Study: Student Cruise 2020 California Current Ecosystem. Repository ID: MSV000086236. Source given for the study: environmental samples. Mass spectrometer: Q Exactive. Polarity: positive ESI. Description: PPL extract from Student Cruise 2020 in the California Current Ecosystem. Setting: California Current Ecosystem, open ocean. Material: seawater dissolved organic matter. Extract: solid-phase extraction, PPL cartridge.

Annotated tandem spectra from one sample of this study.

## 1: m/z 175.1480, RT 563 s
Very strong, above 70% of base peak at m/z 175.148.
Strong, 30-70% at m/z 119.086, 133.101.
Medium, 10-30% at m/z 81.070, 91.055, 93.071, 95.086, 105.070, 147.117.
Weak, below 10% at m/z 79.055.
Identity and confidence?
The ion is C13H19+.

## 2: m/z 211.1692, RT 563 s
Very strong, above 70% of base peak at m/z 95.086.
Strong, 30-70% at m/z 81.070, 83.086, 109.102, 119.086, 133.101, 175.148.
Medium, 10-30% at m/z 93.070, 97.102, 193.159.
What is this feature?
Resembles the [M+H-H2O]+ spectrum of 3-hydroxylauric acid (CCCCCCCCCC(O)CC(=O)O, m/z 199.1693); the precursor differs by +C. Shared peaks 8, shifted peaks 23. That gives C13H23O2+. Treat the relationship as a lead only.

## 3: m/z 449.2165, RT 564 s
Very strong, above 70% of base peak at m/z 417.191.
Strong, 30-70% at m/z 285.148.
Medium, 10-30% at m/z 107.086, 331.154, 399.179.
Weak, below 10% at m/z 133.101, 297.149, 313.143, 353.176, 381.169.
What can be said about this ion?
Assigned ions: 417.191 C23H29O7+, 353.176 C22H25O4+, 297.149 C19H21O3+, 133.101 C10H13+, 107.086 C8H11+. Likely formula C24H32O8 ([M+H]+, ion C24H33O8+).

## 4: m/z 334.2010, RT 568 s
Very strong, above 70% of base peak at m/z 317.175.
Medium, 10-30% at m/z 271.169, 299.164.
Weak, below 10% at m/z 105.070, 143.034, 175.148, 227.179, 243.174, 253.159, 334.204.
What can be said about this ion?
Likely formula C19H24O4 ([M+NH4]+, ion C19H28NO4+).

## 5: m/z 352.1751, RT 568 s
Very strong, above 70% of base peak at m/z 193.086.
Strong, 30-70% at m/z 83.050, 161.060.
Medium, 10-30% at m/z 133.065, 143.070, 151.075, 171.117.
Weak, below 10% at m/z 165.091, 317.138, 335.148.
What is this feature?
Likely formula C18H22O6 ([M+NH4]+, ion C18H26NO6+).

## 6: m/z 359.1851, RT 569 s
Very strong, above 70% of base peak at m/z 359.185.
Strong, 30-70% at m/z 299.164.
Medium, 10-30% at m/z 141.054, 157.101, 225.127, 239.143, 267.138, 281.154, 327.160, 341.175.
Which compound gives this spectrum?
The ion is C21H27O5+.

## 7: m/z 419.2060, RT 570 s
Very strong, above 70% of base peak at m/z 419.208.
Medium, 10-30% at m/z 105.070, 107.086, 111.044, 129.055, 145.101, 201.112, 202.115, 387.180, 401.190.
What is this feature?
The ion is C23H31O7+. Class: Prenol lipids.

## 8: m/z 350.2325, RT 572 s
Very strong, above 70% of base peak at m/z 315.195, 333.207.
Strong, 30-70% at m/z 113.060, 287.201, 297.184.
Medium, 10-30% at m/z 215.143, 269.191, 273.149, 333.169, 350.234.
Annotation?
Fragments: 333.207 C20H29O4+, 113.060 C6H9O2+. Likely formula C20H28O4 ([M+NH4]+, ion C20H32NO4+).

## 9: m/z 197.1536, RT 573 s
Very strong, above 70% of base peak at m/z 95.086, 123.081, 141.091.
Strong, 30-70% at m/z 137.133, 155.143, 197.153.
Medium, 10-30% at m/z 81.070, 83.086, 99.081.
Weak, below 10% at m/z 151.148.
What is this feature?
The ion is C12H21O2+.

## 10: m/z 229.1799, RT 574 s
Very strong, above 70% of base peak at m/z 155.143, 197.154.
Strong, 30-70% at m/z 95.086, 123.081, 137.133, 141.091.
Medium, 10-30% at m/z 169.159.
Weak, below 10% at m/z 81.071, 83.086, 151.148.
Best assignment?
Main product ions: 197.154 C12H21O2+, 155.143 C10H19O+, 141.091 C8H13O2+, 137.133 C10H17+, 123.081 C8H11O+, 95.086 C7H11+. Likely formula C13H24O3 ([M+H]+, ion C13H25O3+).

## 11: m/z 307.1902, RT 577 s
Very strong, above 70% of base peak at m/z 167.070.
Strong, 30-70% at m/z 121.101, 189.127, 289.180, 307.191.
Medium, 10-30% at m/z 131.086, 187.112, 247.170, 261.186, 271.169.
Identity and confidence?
The ion is C18H27O4+.

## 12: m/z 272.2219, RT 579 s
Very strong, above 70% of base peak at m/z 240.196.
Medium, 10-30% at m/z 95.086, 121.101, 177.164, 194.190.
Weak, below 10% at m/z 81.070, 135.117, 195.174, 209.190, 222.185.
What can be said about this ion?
Likely formula C15H29NO3 ([M+H]+, ion C15H30NO3+).

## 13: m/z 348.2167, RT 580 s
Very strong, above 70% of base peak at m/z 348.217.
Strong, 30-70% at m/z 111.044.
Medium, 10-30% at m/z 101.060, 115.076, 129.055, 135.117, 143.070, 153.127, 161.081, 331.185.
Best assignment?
Fragment formulas: 161.081 C7H13O4+, 153.127 C10H17O+, 143.070 C7H11O3+, 129.055 C6H9O3+, 115.076 C6H11O2+, 111.044 C6H7O2+. The ion is C20H30NO4+.

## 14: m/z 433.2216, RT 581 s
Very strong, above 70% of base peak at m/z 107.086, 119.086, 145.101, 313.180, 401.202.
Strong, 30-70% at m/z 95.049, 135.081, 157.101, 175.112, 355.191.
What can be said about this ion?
Assigned ions: 119.086 C9H11+, 107.086 C8H11+. The ion is C24H33O7+.

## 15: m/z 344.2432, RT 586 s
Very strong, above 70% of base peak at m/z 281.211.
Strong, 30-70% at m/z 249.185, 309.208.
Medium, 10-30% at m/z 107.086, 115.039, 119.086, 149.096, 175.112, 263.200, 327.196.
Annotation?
Likely formula C18H30O5 ([M+NH4]+, ion C18H34NO5+).

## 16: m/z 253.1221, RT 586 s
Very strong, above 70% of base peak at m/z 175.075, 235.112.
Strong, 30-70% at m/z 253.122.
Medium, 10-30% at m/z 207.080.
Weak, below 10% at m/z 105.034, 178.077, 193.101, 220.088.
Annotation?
Likely formula C17H16O2 ([M+H]+, ion C17H17O2+).

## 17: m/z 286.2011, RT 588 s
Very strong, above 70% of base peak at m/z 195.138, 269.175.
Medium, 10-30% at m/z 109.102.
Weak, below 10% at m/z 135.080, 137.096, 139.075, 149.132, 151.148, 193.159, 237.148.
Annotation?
Fragments: 269.175 C15H25O4+, 195.138 C12H19O2+. The ion is C15H28NO4+.

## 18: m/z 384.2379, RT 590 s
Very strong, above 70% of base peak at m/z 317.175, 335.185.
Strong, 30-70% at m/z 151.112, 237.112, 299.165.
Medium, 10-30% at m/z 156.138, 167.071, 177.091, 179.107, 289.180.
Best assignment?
The ion is C20H34NO6+.

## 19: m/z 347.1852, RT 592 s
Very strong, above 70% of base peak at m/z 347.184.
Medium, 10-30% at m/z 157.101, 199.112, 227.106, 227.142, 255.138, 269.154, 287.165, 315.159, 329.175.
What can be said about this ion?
No annotation.

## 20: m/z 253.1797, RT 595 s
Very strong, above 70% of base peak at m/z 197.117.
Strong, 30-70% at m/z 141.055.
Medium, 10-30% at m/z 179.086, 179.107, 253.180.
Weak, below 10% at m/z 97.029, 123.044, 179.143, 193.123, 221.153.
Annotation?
The ion is C15H25O3+.
